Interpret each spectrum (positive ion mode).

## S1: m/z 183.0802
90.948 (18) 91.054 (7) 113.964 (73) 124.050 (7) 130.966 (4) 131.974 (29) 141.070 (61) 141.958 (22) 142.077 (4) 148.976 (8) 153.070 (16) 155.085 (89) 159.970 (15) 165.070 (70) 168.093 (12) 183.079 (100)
Ion formula C13H11O+; adduct and structure open. Estimated probability 1.00. Eluted at 4.0 min.
Annotated peaks: m/z 183.079 precursor | m/z 165.070 C13H9+ (H2O lost) | m/z 155.085 C12H11+ (CO lost) | m/z 153.070 C12H9+ (CH2O lost) | m/z 141.070 C11H9+ (C2H2O lost) | m/z 91.054 C7H7+ (C6H4O lost)
Ranked candidates for C13H10O [M+H]+: Fluorenol, OC1c2ccccc2-c2ccccc21 (5%) | 1,3-dihydrocyclopenta[b]naphthalen-2-one, O=C1Cc2cc3ccccc3cc2C1 (4%) | 1H-benzo[h]isochromene, C1=Cc2ccc3ccccc3c2CO1 (4%) | 1,3-dihydrophenalen-2-one, O=C1Cc2cccc3cccc(c23)C1 (4%) | not listed (83%)

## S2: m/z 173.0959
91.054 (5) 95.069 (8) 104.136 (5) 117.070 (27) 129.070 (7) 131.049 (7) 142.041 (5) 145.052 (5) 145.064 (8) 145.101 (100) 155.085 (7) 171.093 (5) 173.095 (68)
Ion formula C12H13O+; adduct and structure open. Estimated probability 1.00. Eluted at 4.1 min.
Annotated peaks: m/z 155.085 C12H11+ (H2O lost) | m/z 145.101 C11H13+ (CO lost) | m/z 145.064 C10H9O+ (C2H4 lost) | m/z 131.049 C9H7O+ (C3H6 lost) | m/z 129.070 C10H9+ (C2H4O lost) | m/z 117.070 C9H9+ (C3H4O lost) | m/z 91.054 C7H7+ (C5H6O lost)

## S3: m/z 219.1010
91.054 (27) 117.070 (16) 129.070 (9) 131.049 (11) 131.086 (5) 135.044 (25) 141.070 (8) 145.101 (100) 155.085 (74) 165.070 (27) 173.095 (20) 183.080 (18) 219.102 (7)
Ion formula C13H15O3+; adduct and structure open. Estimated probability 1.00. Eluted at 4.1 min.
Annotated peaks: m/z 219.102 precursor | m/z 183.080 C13H11O+ (2 H2O lost) | m/z 173.095 C12H13O+ (CH2O2 lost) | m/z 165.070 C13H9+ (3 H2O lost) | m/z 155.085 C12H11+ (CH2O2 + H2O lost) | m/z 145.101 C11H13+ (C2H2O3 lost) | m/z 141.070 C11H9+ (C2H6O3 lost) | m/z 135.044 C8H7O2+ (C5H8O lost) | m/z 131.086 C10H11+ (C3H4O3 lost) | m/z 131.049 C9H7O+ (C4H8O2 lost) | m/z 129.070 C10H9+ (C3H6O3 lost) | m/z 117.070 C9H9+ | m/z 91.054 C7H7+

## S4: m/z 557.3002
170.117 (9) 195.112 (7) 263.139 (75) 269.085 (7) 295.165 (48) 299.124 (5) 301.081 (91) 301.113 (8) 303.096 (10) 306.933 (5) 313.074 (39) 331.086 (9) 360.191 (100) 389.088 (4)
Ion C29H41N4O7+, likely [M+H]+ of C29H40N4O7; structure open. Estimated probability 0.93. Eluted at 4.1 min.
Annotated peaks: m/z 360.191 C19H26N3O4+ | m/z 301.113 C11H17N4O6+ | m/z 301.081 C15H13N2O5+ | m/z 299.124 C13H19N2O6+ | m/z 295.165 C15H23N2O4+ | m/z 263.139 C14H19N2O3+ | m/z 195.112 C10H15N2O2+ | m/z 170.117 C9H16NO2+

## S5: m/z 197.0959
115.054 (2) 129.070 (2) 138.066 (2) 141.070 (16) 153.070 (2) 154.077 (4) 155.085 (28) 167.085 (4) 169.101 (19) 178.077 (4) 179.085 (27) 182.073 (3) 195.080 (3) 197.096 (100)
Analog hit: 8-hydroxy-3-(4-oxopentyl)-3,4-dihydroisochromen-1-one | CC(=O)CCCC1Cc2cccc(O)c2C(=O)O1 | [M+H-2H2O]+ | delta -15.9949 | -O. That gives C14H13O+. Treat the relationship as a lead only. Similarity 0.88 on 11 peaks. Eluted at 4.1 min.
Annotated peaks: m/z 197.096 precursor | m/z 182.073 C13H10O+• | m/z 179.085 C14H11+ (H2O lost) | m/z 169.101 C13H13+ (CO lost) | m/z 167.085 C13H11+ (CH2O lost) | m/z 155.085 C12H11+ (C2H2O lost) | m/z 154.077 C12H10+• | m/z 153.070 C12H9+ (C2H4O lost) | m/z 141.070 C11H9+ (C3H4O lost) | m/z 129.070 C10H9+ (C4H4O lost) | m/z 115.054 C9H7+ (C5H6O lost)

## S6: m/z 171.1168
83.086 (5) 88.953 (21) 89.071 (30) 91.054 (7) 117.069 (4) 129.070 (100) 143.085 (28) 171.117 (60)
Ion formula C13H15+; adduct and structure open. Estimated probability 0.94. Eluted at 4.2 min.
Annotated peaks: m/z 171.117 precursor | m/z 143.085 C11H11+ (C2H4 lost) | m/z 129.070 C10H9+ (C3H6 lost) | m/z 117.069 C9H9+ (C4H6 lost) | m/z 91.054 C7H7+ (C6H8 lost) | m/z 83.086 C6H11+ (C7H4 lost)

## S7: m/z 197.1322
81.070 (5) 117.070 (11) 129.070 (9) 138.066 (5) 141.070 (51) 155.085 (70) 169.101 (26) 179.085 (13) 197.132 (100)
Ion formula C15H17+; adduct and structure open. Estimated probability 1.00. Eluted at 4.2 min.
Annotated peaks: m/z 197.132 precursor | m/z 169.101 C13H13+ (C2H4 lost) | m/z 155.085 C12H11+ (C3H6 lost) | m/z 141.070 C11H9+ (C4H8 lost) | m/z 129.070 C10H9+ (C5H8 lost) | m/z 117.070 C9H9+ (C6H8 lost) | m/z 81.070 C6H9+

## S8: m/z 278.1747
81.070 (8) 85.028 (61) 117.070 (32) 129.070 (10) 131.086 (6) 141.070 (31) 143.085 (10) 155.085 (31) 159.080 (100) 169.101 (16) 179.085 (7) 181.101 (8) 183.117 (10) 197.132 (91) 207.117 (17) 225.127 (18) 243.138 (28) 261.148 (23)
Ion formula C16H24NO3+; adduct and structure open. Estimated probability 1.00. Eluted at 4.2 min.
Annotated peaks: m/z 261.148 C16H21O3+ (NH3 lost) | m/z 243.138 C16H19O2+ (H2O + NH3 lost) | m/z 225.127 C16H17O+ (2 H2O + NH3 lost) | m/z 207.117 C16H15+ (H9NO3 lost) | m/z 197.132 C15H17+ (CH7NO3 lost) | m/z 183.117 C14H15+ (C2H9NO3 lost) | m/z 181.101 C14H13+ (C2H11NO3 lost) | m/z 179.085 C14H11+ (C2H13NO3 lost) | m/z 169.101 C13H13+ | m/z 159.080 C11H11O+ | m/z 143.085 C11H11+ | m/z 141.070 C11H9+ | m/z 131.086 C10H11+ | m/z 129.070 C10H9+ | m/z 117.070 C9H9+ | m/z 85.028 C4H5O2+ | m/z 81.070 C6H9+

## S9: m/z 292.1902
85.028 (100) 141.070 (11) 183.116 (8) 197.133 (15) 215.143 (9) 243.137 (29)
Ion C17H26NO3+; neutral C17H25NO3, RDBE 6; structure open. Eluted at 4.2 min.
Annotated peaks: m/z 243.137 C16H19O2+ (CH7NO lost) | m/z 215.143 C15H19O+ (C2H7NO2 lost) | m/z 197.133 C15H17+ (C2H9NO3 lost) | m/z 183.116 C14H15+ | m/z 141.070 C11H9+ | m/z 85.028 C4H5O2+

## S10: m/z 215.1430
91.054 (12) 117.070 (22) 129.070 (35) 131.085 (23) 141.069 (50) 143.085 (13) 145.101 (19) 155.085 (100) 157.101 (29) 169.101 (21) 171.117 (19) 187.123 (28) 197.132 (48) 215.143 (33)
Ion formula C15H19O+; adduct and structure open. Estimated probability 1.00. Eluted at 4.2 min.
Annotated peaks: m/z 215.143 precursor | m/z 197.132 C15H17+ (H2O lost) | m/z 171.117 C13H15+ (C2H4O lost) | m/z 169.101 C13H13+ (C2H6O lost) | m/z 157.101 C12H13+ (C3H6O lost) | m/z 155.085 C12H11+ (C3H8O lost) | m/z 145.101 C11H13+ (C4H6O lost) | m/z 143.085 C11H11+ (C4H8O lost) | m/z 141.069 C11H9+ (C4H10O lost) | m/z 131.085 C10H11+ (C5H8O lost) | m/z 129.070 C10H9+ (C5H10O lost) | m/z 117.070 C9H9+ (C6H10O lost) | m/z 91.054 C7H7+

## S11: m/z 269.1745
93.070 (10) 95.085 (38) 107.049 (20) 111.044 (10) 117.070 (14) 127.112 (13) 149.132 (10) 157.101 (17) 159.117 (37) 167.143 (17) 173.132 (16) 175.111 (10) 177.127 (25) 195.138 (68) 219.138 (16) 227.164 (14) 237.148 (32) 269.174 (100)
Ion formula C15H25O4+; adduct and structure open. Estimated probability 1.00. Eluted at 4.3 min.
Annotated peaks: m/z 269.174 precursor | m/z 237.148 C14H21O3+ (CH4O lost) | m/z 227.164 C13H23O3+ (C2H2O lost) | m/z 219.138 C14H19O2+ (CH6O2 lost) | m/z 195.138 C12H19O2+ (C3H6O2 lost) | m/z 177.127 C12H17O+ (C3H8O3 lost) | m/z 175.111 C12H15O+ (C3H10O3 lost) | m/z 173.132 C13H17+ (C2H8O4 lost) | m/z 167.143 C11H19O+ | m/z 159.117 C12H15+ | m/z 157.101 C12H13+ | m/z 149.132 C11H17+ | m/z 127.112 C8H15O+ | m/z 117.070 C9H9+ | m/z 111.044 C6H7O2+ | m/z 107.049 C7H7O+ | m/z 95.085 C7H11+ | m/z 93.070 C7H9+

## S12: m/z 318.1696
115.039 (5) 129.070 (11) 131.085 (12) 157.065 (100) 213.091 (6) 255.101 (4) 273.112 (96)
Ion formula C18H24NO4+; adduct and structure open. Estimated probability 0.97. Eluted at 4.3 min.
Annotated peaks: m/z 273.112 C16H17O4+ (C2H7N lost) | m/z 255.101 C16H15O3+ (C2H9NO lost) | m/z 213.091 C14H13O2+ | m/z 157.065 C11H9O+ | m/z 131.085 C10H11+ | m/z 129.070 C10H9+ | m/z 115.039 C5H7O3+

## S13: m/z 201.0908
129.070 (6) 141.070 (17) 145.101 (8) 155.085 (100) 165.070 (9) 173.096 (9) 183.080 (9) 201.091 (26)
Ion formula C13H13O2+; adduct and structure open. Estimated probability 1.00. Eluted at 4.3 min.
Annotated peaks: m/z 201.091 precursor | m/z 183.080 C13H11O+ (H2O lost) | m/z 173.096 C12H13O+ (CO lost) | m/z 165.070 C13H9+ (2 H2O lost) | m/z 155.085 C12H11+ (CH2O2 lost) | m/z 145.101 C11H13+ (C2O2 lost) | m/z 141.070 C11H9+ (C2H4O2 lost) | m/z 129.070 C10H9+ (C3H4O2 lost)

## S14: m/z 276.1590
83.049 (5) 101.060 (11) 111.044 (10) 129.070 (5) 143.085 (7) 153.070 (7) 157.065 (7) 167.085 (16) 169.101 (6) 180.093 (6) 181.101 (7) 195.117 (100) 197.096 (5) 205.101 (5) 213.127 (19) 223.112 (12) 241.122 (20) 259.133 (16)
Ion formula C16H22NO3+; adduct and structure open. Estimated probability 1.00. Eluted at 4.3 min.
Annotated peaks: m/z 259.133 C16H19O3+ (NH3 lost) | m/z 241.122 C16H17O2+ (H2O + NH3 lost) | m/z 223.112 C16H15O+ (2 H2O + NH3 lost) | m/z 213.127 C15H17O+ (CH5NO2 lost) | m/z 205.101 C16H13+ (H9NO3 lost) | m/z 197.096 C14H13O+ (C2H9NO2 lost) | m/z 195.117 C15H15+ (CH7NO3 lost) | m/z 181.101 C14H13+ (C2H9NO3 lost) | m/z 169.101 C13H13+ | m/z 167.085 C13H11+ | m/z 157.065 C11H9O+ | m/z 143.085 C11H11+ | m/z 129.070 C10H9+ | m/z 111.044 C6H7O2+ | m/z 101.060 C5H9O2+ | m/z 83.049 C5H7O+

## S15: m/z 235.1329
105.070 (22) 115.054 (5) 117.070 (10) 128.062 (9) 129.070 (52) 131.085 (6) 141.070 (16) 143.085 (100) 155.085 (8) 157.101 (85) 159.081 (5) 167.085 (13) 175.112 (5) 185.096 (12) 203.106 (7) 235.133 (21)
Ion formula C14H19O3+; adduct and structure open. Estimated probability 1.00. Eluted at 4.3 min.
Annotated peaks: m/z 235.133 precursor | m/z 203.106 C13H15O2+ (CH4O lost) | m/z 185.096 C13H13O+ (CH6O2 lost) | m/z 175.112 C12H15O+ (C2H4O2 lost) | m/z 167.085 C13H11+ (CH8O3 lost) | m/z 159.081 C11H11O+ (C3H8O2 lost) | m/z 157.101 C12H13+ (C2H6O3 lost) | m/z 155.085 C12H11+ (C2H8O3 lost) | m/z 143.085 C11H11+ (C3H8O3 lost) | m/z 141.070 C11H9+ (C3H10O3 lost) | m/z 131.085 C10H11+ | m/z 129.070 C10H9+ | m/z 117.070 C9H9+ | m/z 115.054 C9H7+ | m/z 105.070 C8H9+

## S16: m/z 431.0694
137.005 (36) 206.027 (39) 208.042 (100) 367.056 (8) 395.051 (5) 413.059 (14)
Unassigned. Eluted at 4.4 min.

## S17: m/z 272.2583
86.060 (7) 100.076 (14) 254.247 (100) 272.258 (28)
Ion C16H34NO2+, likely [M+H]+ of C16H33NO2; structure open. Estimated probability 0.81. Eluted at 4.5 min.
Annotated peaks: m/z 272.258 precursor | m/z 254.247 C16H32NO+ (H2O lost) | m/z 100.076 C5H10NO+ | m/z 86.060 C4H8NO+
Ranked candidates for C16H33NO2 [M+H]+: CCCCCCCCCCCCN1CCOC(O)C1 (in silico) (11%) | not listed (89%)

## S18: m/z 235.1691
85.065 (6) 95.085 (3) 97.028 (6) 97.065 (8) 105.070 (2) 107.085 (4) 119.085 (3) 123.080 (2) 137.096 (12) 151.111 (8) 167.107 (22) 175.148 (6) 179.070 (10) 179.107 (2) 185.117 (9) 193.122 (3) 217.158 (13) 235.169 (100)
Ion formula C15H23O2+; adduct and structure open. Estimated probability 1.00. Eluted at 4.6 min.
Annotated peaks: m/z 235.169 precursor | m/z 217.158 C15H21O+ (H2O lost) | m/z 193.122 C12H17O2+ (C3H6 lost) | m/z 179.107 C11H15O2+ (C4H8 lost) | m/z 175.148 C13H19+ (C2H4O2 lost) | m/z 167.107 C10H15O2+ (C5H8 lost) | m/z 151.111 C10H15O+ (C5H8O lost) | m/z 137.096 C9H13O+ (C6H10O lost) | m/z 123.080 C8H11O+ | m/z 119.085 C9H11+ | m/z 107.085 C8H11+ | m/z 105.070 C8H9+ | m/z 97.065 C6H9O+ | m/z 97.028 C5H5O2+ | m/z 95.085 C7H11+ | m/z 85.065 C5H9O+

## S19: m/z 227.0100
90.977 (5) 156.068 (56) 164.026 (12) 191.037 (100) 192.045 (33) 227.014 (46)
No confident match or formula. Eluted at 4.7 min.

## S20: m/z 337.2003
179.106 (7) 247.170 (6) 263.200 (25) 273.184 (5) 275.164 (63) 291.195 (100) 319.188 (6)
Ion C19H29O5+, likely [M+H]+ of C19H28O5; structure open. Estimated probability 0.84. Eluted at 4.7 min.
Annotated peaks: m/z 291.195 C18H27O3+ (CH2O2 lost) | m/z 275.164 C17H23O3+ (C2H6O2 lost) | m/z 273.184 C18H25O2+ (CH2O2 + H2O lost) | m/z 263.200 C17H27O2+ (C2H2O3 lost) | m/z 247.170 C16H23O2+ (C3H6O3 lost) | m/z 179.106 C11H15O2+

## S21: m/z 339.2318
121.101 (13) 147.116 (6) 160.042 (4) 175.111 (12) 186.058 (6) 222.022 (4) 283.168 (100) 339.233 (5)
Ion formula C23H31O2+; adduct and structure open. Estimated probability 0.92. Eluted at 4.8 min.
Annotated peaks: m/z 339.233 precursor | m/z 283.168 C19H23O2+ (C4H8 lost) | m/z 175.111 C12H15O+ | m/z 147.116 C11H15+ | m/z 121.101 C9H13+

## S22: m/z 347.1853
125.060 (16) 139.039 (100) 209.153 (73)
Ion formula C20H27O5+; adduct and structure open. Estimated probability 1.00. Eluted at 4.9 min.
Annotated peaks: m/z 209.153 C13H21O2+ | m/z 139.039 C7H7O3+ | m/z 125.060 C7H9O2+

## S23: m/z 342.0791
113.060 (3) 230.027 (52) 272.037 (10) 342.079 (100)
C18H16NO4S+ fits the precursor and fragments; [M+H]+ of C18H15NO4S. Structure not assigned. Eluted at 4.9 min.
Annotated peaks: m/z 342.079 precursor | m/z 272.037 C14H10NO3S+ (C4H6O lost) | m/z 230.027 C12H8NO2S+ | m/z 113.060 C6H9O2+

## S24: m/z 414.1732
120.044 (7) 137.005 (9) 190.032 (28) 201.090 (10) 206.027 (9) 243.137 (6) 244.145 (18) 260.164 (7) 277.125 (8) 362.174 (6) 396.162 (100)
Ion C23H28NO4S+, likely [M+H]+ of C23H27NO4S; structure open. Class: Benzene and substituted derivatives. Estimated probability 0.99. Eluted at 5.2 min.
Annotated peaks: m/z 396.162 C23H26NO3S+ (H2O lost) | m/z 362.174 C23H24NO3+ (H4OS lost) | m/z 277.125 C16H21O2S+ | m/z 260.164 C16H22NO2+ | m/z 244.145 C16H20O2+• | m/z 243.137 C16H19O2+ | m/z 206.027 C10H8NO2S+ | m/z 201.090 C13H13O2+ | m/z 190.032 C10H8NOS+ | m/z 137.005 C7H5OS+ | m/z 120.044 C7H6NO+

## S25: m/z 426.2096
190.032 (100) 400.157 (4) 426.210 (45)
Ion formula C25H32NO3S+; adduct and structure open. This ion alone may not settle the call. Estimated probability 0.95. Eluted at 5.3 min.
Annotated peaks: m/z 426.210 precursor | m/z 190.032 C10H8NOS+

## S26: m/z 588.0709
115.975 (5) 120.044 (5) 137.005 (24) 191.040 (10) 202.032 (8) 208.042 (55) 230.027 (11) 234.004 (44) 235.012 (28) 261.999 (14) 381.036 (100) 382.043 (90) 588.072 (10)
No annotation. Eluted at 5.4 min.

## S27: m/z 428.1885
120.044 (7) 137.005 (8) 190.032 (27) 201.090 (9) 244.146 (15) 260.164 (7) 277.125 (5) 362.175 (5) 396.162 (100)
Ion C24H30NO4S+, likely [M+H]+ of C24H29NO4S; structure open. Estimated probability 0.95. Eluted at 5.5 min.
Annotated peaks: m/z 396.162 C23H26NO3S+ (CH4O lost) | m/z 362.175 C23H24NO3+ (CH6OS lost) | m/z 277.125 C16H21O2S+ | m/z 260.164 C16H22NO2+ | m/z 244.146 C16H20O2+• | m/z 201.090 C13H13O2+ | m/z 190.032 C10H8NOS+ | m/z 137.005 C7H5OS+ | m/z 120.044 C7H6NO+

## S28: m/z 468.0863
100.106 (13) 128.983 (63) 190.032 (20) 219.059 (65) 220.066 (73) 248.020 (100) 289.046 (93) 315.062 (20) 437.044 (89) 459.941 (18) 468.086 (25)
Ion C23H22N3O2S3+, likely [M+H]+ of C23H21N3O2S3; structure open. Estimated probability 0.96. Eluted at 5.6 min.
Annotated peaks: m/z 468.086 precursor | m/z 437.044 C22H17N2O2S3+ (CH5N lost) | m/z 315.062 C16H15N2OS2+ | m/z 289.046 C14H13N2OS2+ | m/z 248.020 C12H10NOS2+ | m/z 220.066 C11H12N2OS+• | m/z 219.059 C11H11N2OS+ | m/z 190.032 C10H8NOS+ | m/z 128.983 C5H5S2+

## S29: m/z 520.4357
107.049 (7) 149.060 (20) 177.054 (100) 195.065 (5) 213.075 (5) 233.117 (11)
Ion C32H58NO4+, likely [M+NH4]+ of C32H54O4; structure open. Estimated probability 0.93. Eluted at 6.9 min.
Annotated peaks: m/z 233.117 C14H17O3+ | m/z 195.065 C10H11O4+ | m/z 177.054 C10H9O3+ | m/z 149.060 C9H9O2+ | m/z 107.049 C7H7O+

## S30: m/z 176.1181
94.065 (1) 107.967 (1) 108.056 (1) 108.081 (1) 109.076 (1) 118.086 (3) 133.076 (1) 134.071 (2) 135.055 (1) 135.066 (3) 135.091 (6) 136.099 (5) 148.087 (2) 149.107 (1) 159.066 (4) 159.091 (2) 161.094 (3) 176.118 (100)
Ion formula C10H14N3+; adduct and structure open. Estimated probability 0.95. Eluted at 7.7 min.
Annotated peaks: m/z 176.118 precursor | m/z 161.094 C9H11N3+• | m/z 159.091 C10H11N2+ (NH3 lost) | m/z 149.107 C9H13N2+ (HCN lost) | m/z 148.087 C8H10N3+ (C2H4 lost) | m/z 136.099 C8H12N2+• | m/z 135.091 C8H11N2+ (C2H3N lost) | m/z 134.071 C7H8N3+ (C3H6 lost) | m/z 133.076 C8H9N2+ (C2H5N lost) | m/z 109.076 C6H9N2+ (C4H5N lost) | m/z 108.081 C7H10N+ (C3H4N2 lost) | m/z 108.056 C5H6N3+ (C5H8 lost) | m/z 94.065 C6H8N+ (C4H6N2 lost)

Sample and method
Sample origin: Pseudomonas
MS platform: Q Exactive
Title: Fractions Pseudomonas
Tags: Bioactivity guided fractionation
Repository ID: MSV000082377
